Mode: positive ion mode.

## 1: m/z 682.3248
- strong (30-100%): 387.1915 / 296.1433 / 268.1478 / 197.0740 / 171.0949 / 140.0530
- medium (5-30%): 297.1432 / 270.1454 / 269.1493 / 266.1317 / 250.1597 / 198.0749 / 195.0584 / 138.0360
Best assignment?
Likely formula C35H47N5O7S ([M+H]+, ion C35H48N5O7S+). Eluted at 343 s.
Peaks: 270.1454: C12H20N3O4+; 268.1478: C13H22N3OS+; 266.1317: C13H20N3OS+; 197.0740: C9H13N2OS+; 195.0584: C9H11N2OS+; 171.0949: C8H15N2S+; 140.0530: C7H10NS+
Possible structures for C35H47N5O7S [M+H]+ (probability): CC(C)c1nc(CN(C)C(=O)NC(C(=O)NC(Cc2ccccc2)CC(O)C(Cc2ccccc2)NC(=O)OCC(=O)O)C(C)C)cs1 (in silico) 19%; CC(C)c1nc(CN(C)C(=O)NC(C(=O)NC(Cc2ccccc2)C(O)CC(Cc2ccccc2)NC(=O)OCC(=O)O)C(C)C)cs1 (in silico) 4%; other 77%

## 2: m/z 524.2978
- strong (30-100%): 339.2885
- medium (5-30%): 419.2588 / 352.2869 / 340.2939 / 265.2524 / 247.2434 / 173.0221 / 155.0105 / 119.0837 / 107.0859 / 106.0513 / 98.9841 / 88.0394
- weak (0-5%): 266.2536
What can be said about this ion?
The ion is C24H47NO9P+. Class: Glycerophospholipids. Eluted at 389 s.
Peaks: 339.2885: C21H39O3+; 265.2524: C18H33O+; 155.0105: C3H8O5P+; 107.0859: C8H11+; 98.9841: H4O4P+; 88.0394: C3H6NO2+

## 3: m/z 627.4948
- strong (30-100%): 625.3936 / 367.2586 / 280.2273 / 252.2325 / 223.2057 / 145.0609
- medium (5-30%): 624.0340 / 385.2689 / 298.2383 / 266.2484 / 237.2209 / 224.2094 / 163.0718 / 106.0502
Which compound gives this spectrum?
Likely formula C35H66N2O7 ([M+H]+, ion C35H67N2O7+). Class: Carboxylic acids and derivatives. Eluted at 575 s.
Peaks: 385.2689: C20H37N2O5+; 367.2586: C20H35N2O4+; 298.2383: C17H32NO3+; 280.2273: C17H30NO2+; 266.2484: C17H32NO+; 252.2325: C16H30NO+; 237.2209: C16H29O+; 223.2057: C15H27O+; 163.0718: C5H11N2O4+; 145.0609: C5H9N2O3+; 106.0502: C3H8NO3+
Possible structures for C35H66N2O7 [M+H]+ (probability): CCCCCCCCCCCCCCC(=O)OC(CCCCCCC)CCCCCCC(=O)NCC(=O)NC(CO)C(=O)O 13%; CC(C)CCCCCCCCCCCC(=O)OC(CCCCCCCCCC(C)C)CC(=O)NCC(=O)NC(CO)C(=O)O (in silico) 12%; NAGlySer 14:0/16:0, CCCCCCCCCCCCCC(=O)OC(CCCCCCCC)CCCCCCC(=O)NCC(=O)NC(CO)C(=O)O 9%; other 66%

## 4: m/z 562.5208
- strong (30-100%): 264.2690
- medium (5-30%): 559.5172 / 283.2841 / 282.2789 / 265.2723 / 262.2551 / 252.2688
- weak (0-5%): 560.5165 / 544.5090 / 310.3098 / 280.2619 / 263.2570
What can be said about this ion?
Cer 18:1;O2/18:2, C36H67NO3, [M+H]+; ceramide by its class-specific fragments. Double-bond positions are not determined. Eluted at 609 s.
Peaks: 544.5090: C36H66NO2+ (H2O lost); 310.3098: C20H40NO+; 282.2789: C18H36NO+; 264.2690: C18H34N+; 252.2688: C17H34N+

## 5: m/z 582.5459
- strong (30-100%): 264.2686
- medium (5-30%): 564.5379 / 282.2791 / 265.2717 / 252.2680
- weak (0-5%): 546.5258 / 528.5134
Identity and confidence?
[M+H]+ of Cer 36:1;O3, C36H71NO4. Eluted at 570 s.
Peaks: 564.5379: C36H70NO3+ (H2O lost); 528.5134: C36H66NO+ (3 H2O lost); 282.2791: C18H36NO+; 264.2686: C18H34N+; 252.2680: C17H34N+

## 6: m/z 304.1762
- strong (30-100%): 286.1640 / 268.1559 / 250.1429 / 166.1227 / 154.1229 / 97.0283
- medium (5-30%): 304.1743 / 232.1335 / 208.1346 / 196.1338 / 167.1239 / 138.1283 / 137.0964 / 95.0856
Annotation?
Likely formula C14H25NO6 ([M+H]+, ion C14H26NO6+). Eluted at 76 s.
Peaks: 304.1743: precursor; 286.1640: C14H24NO5+ (H2O lost); 250.1429: C14H20NO3+ (3 H2O lost); 232.1335: C14H18NO2+ (H8O4 lost); 196.1338: C11H18NO2+; 166.1227: C10H16NO+; 154.1229: C9H16NO+; 138.1283: C9H16N+; 137.0964: C9H13O+; 97.0283: C5H5O2+; 95.0856: C7H11+
Possible structures for C14H25NO6 [M+H]+ (probability): O=C(O)CC1(CNCC2(O)OCC(O)C2O)CCCCC1 (in silico) 14%; CC(C)CC1CC(=O)N(CC2(O)OCC(O)C(O)C2O)C1 3%; other 83%

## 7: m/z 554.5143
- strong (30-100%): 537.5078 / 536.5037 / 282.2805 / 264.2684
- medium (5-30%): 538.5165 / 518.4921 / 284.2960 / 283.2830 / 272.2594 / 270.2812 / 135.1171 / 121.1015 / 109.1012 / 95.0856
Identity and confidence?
Likely formula C34H67NO4 ([M+H]+, ion C34H68NO4+). Class: Sphingolipids. Eluted at 602 s.
Peaks: 536.5037: C34H66NO3+ (H2O lost); 518.4921: C34H64NO2+ (2 H2O lost); 284.2960: C18H38NO+; 282.2805: C18H36NO+; 272.2594: C16H34NO2+; 264.2684: C18H34N+; 135.1171: C10H15+; 121.1015: C9H13+; 109.1012: C8H13+; 95.0856: C7H11+

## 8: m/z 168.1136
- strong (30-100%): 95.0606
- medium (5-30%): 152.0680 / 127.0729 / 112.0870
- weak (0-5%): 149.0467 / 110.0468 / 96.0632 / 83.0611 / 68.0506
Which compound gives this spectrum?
Likely formula C8H13N3O ([M+H]+, ion C8H14N3O+). Eluted at 19 s.
Peaks: 112.0870: C5H10N3+ (C3H4O lost); 95.0606: C5H7N2+ (C3H7NO lost); 83.0611: C4H7N2+ (C4H7NO lost)

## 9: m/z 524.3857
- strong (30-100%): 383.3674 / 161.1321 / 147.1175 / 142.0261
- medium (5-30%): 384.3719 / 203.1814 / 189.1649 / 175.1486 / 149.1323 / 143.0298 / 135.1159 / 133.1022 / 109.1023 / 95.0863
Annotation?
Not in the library, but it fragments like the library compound (CC(C)CCCC(C)C1CCC2C3CC=C4CC(OP(=O)(O)OCCN)CCC4(C)C3CCC12C) offset by +14.0157 = +CH2. Likely C30H54NO4P, observed as [M+H]+. Most simply one more CH2 (methylated form or homolog), position undetermined. The link is tentative. Eluted at 496 s.
Peaks: 383.3674: C28H47+; 175.1486: C13H19+; 161.1321: C12H17+; 149.1323: C11H17+; 147.1175: C11H15+; 142.0261: C2H9NO4P+; 135.1159: C10H15+; 95.0863: C7H11+

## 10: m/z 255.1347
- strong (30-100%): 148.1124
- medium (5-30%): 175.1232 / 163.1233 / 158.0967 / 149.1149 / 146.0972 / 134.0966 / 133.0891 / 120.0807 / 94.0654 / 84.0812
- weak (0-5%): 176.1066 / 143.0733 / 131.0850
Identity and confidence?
Likely formula C12H18N2O4 ([M+H]+, ion C12H19N2O4+). Eluted at 40 s.
Peaks: 175.1232: C11H15N2+ (CH4O4 lost); 163.1233: C10H15N2+ (C2H4O4 lost); 158.0967: C11H12N+ (CH7NO4 lost); 148.1124: C10H14N+; 146.0972: C10H12N+; 134.0966: C9H12N+; 133.0891: C9H11N+•; 120.0807: C8H10N+; 94.0654: C6H8N+; 84.0812: C5H10N+
Possible structures for C12H18N2O4 [M+H]+ (probability): pyrraline, NC(CCCCn1c(C=O)ccc1CO)C(=O)O 30%; other 70%

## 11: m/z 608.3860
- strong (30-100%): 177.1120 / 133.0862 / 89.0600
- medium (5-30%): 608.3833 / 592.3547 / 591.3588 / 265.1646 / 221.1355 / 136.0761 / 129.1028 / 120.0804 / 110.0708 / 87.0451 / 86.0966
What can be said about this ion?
The ion is C26H58NO14+. Class: Organooxygen compounds. Eluted at 204 s.
Peaks: 608.3833: precursor; 592.3547: C25H54NO14+ (CH4 lost); 591.3588: C26H55O14+ (NH3 lost); 265.1646: C12H25O6+; 177.1120: C8H17O4+; 133.0862: C6H13O3+; 89.0600: C4H9O2+

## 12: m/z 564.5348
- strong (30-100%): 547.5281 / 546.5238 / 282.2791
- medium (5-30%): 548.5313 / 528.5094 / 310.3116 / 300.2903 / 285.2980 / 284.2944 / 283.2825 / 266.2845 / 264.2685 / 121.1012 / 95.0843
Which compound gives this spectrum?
Likely formula C36H69NO3 ([M+H]+, ion C36H70NO3+). Class: Sphingolipids. Eluted at 625 s.
Peaks: 546.5238: C36H68NO2+ (H2O lost); 310.3116: C20H40NO+; 300.2903: C18H38NO2+; 284.2944: C18H38NO+; 282.2791: C18H36NO+; 266.2845: C18H36N+; 264.2685: C18H34N+; 121.1012: C9H13+

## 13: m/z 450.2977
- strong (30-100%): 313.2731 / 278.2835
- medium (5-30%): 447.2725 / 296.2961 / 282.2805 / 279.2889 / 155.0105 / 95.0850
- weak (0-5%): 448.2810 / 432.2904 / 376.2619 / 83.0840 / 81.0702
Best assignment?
Best ion formula, uncertain: C22H45NO6P+. Class: Glycerophospholipids. Eluted at 386 s.
Peaks: 313.2731: C19H37O3+; 296.2961: C19H38NO+; 282.2805: C18H36NO+; 278.2835: C19H36N+; 155.0105: C3H8O5P+; 95.0850: C7H11+

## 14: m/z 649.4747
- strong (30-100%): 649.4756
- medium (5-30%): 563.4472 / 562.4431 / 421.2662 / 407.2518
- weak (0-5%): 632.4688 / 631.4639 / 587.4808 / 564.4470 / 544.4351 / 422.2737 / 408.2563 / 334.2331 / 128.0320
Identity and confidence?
Likely formula C35H66N2O7 ([M+Na]+, ion C35H66N2NaO7+). Class: Carboxylic acids and derivatives. Eluted at 576 s.
Peaks: 649.4756: precursor; 631.4639: C35H64N2NaO6+ (H2O lost); 562.4431: C32H61NNaO5+ (C3H5NO2 lost); 421.2662: C21H38N2NaO5+; 407.2518: C20H36N2NaO5+; 128.0320: C3H7NNaO3+
Possible structures for C35H66N2O7 [M+Na]+ (probability): CCCCCCCCCCCCCCC(=O)OC(CCCCCCC)CCCCCCC(=O)NCC(=O)NC(CO)C(=O)O 9%; CC(C)CCCCCCCCCCCC(=O)OC(CCCCCCCCCC(C)C)CC(=O)NCC(=O)NC(CO)C(=O)O (in silico) 7%; NAGlySer 14:0/16:0, CCCCCCCCCCCCCC(=O)OC(CCCCCCCC)CCCCCCC(=O)NCC(=O)NC(CO)C(=O)O 7%; CC(C)CCCCCCCCCCC(=O)OC(CCCCCCCCCCC(C)C)CC(=O)NCC(=O)NC(CO)C(=O)O (in silico) 5%; other 72%

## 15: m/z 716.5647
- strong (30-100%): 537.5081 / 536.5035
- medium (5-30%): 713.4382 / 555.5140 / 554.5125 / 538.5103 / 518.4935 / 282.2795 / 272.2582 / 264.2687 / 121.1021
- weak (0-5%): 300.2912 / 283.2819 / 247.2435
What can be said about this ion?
Likely formula C40H77NO9 ([M+H]+, ion C40H78NO9+). Class: Sphingolipids. Eluted at 560 s.
Peaks: 554.5125: C34H68NO4+; 536.5035: C34H66NO3+; 518.4935: C34H64NO2+; 300.2912: C18H38NO2+; 282.2795: C18H36NO+; 272.2582: C16H34NO2+; 264.2687: C18H34N+; 121.1021: C9H13+

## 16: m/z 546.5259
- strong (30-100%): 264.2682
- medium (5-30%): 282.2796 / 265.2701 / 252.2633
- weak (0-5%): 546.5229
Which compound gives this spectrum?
Fragments are those of a ceramide. Mass fits Cer 18:1;O2/18:1, C36H69NO3, as [M+H-H2O]+. Double-bond positions are not determined. Eluted at 639 s.
Peaks: 546.5229: precursor; 282.2796: C18H36NO+; 264.2682: C18H34N+

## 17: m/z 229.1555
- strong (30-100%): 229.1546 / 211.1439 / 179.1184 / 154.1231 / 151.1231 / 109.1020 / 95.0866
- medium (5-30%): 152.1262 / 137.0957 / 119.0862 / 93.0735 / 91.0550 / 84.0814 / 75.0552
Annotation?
Likely formula C11H20N2O3 ([M+H]+, ion C11H21N2O3+). Eluted at 172 s.
Peaks: 229.1546: precursor; 211.1439: C11H19N2O2+ (H2O lost); 179.1184: C10H15N2O+ (CH6O2 lost); 154.1231: C9H16NO+ (C2H5NO2 lost); 151.1231: C9H15N2+ (C2H6O3 lost); 137.0957: C9H13O+ (C2H8N2O2 lost); 119.0862: C9H11+; 109.1020: C8H13+; 91.0550: C7H7+; 84.0814: C5H10N+; 75.0552: C2H7N2O+

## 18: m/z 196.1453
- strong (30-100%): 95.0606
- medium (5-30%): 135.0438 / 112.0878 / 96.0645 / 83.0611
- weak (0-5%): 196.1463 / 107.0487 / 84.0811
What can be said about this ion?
Likely formula C10H17N3O ([M+H]+, ion C10H18N3O+). Class: Fatty Acyls. Eluted at 42 s.
Peaks: 196.1463: precursor; 112.0878: C5H10N3+ (C5H8O lost); 107.0487: C7H7O+ (C3H11N3 lost); 95.0606: C5H7N2+; 84.0811: C5H10N+; 83.0611: C4H7N2+

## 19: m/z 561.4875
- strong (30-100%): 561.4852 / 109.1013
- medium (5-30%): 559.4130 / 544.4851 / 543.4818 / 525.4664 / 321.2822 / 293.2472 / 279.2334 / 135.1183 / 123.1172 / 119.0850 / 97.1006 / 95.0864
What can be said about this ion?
The ion is C36H65O4+. Eluted at 478 s.
Peaks: 561.4852: precursor; 544.4851: C36H64O3+•; 525.4664: C36H61O2+ (2 H2O lost); 293.2472: C19H33O2+; 123.1172: C9H15+; 119.0850: C9H11+; 109.1013: C8H13+; 97.1006: C7H13+; 95.0864: C7H11+

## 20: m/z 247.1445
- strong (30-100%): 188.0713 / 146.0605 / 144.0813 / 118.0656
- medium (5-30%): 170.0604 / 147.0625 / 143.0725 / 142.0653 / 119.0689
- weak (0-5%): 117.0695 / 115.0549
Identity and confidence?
The ion is C14H19N2O2+. Class: Carboxylic acids and derivatives. Eluted at 72 s.
Peaks: 188.0713: C11H10NO2+ (C3H9N lost); 170.0604: C11H8NO+ (C3H11NO lost); 146.0605: C9H8NO+; 144.0813: C10H10N+; 143.0725: C10H9N+•; 142.0653: C10H8N+; 118.0656: C8H8N+; 117.0695: C9H9+

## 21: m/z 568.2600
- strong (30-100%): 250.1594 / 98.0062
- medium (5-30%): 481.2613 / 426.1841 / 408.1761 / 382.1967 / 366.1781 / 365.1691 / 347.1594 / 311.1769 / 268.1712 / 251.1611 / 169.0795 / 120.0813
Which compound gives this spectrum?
Likely formula C29H37N5O5S ([M+H]+, ion C29H38N5O5S+). Class: Carboxylic acids and derivatives. Eluted at 279 s.
Peaks: 481.2613: C27H37N4O2S+ (C2HNO3 lost); 426.1841: C23H28N3O3S+; 366.1781: C16H24N5O5+; 365.1691: C22H25N2OS+; 268.1712: C13H24N4S+•; 169.0795: C8H13N2S+; 120.0813: C8H10N+; 98.0062: C4H4NS+
Possible structures for C29H37N5O5S [M+H]+ (probability): CC(C)C(NC(N)=O)C(=O)NC(Cc1ccccc1)CC(O)C(Cc1ccccc1)NC(=O)OCc1cncs1 (in silico) 23%; other 77%

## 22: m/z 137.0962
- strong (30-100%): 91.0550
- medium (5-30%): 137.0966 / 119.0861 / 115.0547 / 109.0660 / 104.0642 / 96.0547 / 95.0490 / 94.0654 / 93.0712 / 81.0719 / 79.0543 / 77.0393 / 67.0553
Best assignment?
The ion is C9H13O+. Another ion of the same compound would help confirm this. Eluted at 52 s.
Peaks: 137.0966: precursor; 119.0861: C9H11+ (H2O lost); 95.0490: C6H7O+ (C3H6 lost); 91.0550: C7H7+ (C2H6O lost); 79.0543: C6H7+ (C3H6O lost); 77.0393: C6H5+ (C3H8O lost)

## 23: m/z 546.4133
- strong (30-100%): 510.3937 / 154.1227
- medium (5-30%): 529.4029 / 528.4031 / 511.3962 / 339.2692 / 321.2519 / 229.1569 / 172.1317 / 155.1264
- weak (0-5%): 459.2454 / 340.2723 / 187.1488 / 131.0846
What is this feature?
Likely formula C33H55NO5 ([M+H]+, ion C33H56NO5+). Class: Steroids and steroid derivatives. Eluted at 389 s.
Peaks: 528.4031: C33H54NO4+ (H2O lost); 510.3937: C33H52NO3+ (2 H2O lost); 339.2692: C24H35O+; 187.1488: C14H19+; 154.1227: C9H16NO+; 131.0846: C10H11+
Possible structures for C33H55NO5 [M+H]+ (probability): Deoxycholic acid-gabapentin, CC(CCC(=O)NCC1(CC(=O)O)CCCCC1)C1CCC2C3CCC4CC(O)CCC4(C)C3CC(O)C12C (in silico) 20%; CC(CCC(=O)NCC1(CC(=O)O)CCCCC1)C1CCC2C3C(O)CC4CC(O)CCC4(C)C3CCC12C 10%; other 70%

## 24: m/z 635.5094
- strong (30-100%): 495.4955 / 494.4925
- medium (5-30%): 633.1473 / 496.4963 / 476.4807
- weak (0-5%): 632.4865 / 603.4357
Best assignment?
Likely formula C34H71N2O6P ([M+H]+, ion C34H72N2O6P+). Class: Organic phosphoric acids and derivatives. Eluted at 567 s.
Peaks: 494.4925: C32H64NO2+; 476.4807: C32H62NO+

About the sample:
Organism or sample type: Homo sapiens
Acquired on: maXis
Preparation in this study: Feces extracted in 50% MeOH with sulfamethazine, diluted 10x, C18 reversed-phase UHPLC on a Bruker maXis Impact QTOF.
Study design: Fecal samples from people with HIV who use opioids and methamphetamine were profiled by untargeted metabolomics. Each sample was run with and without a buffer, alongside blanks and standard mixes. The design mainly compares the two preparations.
Run details: extract: 50% methanol; method: C18 RP-UHPLC, Bruker maXis Impact; treatment: with buffer; clinical group: HIV infection with opioid and methamphetamine addiction; material: feces
Study: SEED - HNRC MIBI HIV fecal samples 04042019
Tags: CMI, SEED, HIV, fecal, Human
Accession: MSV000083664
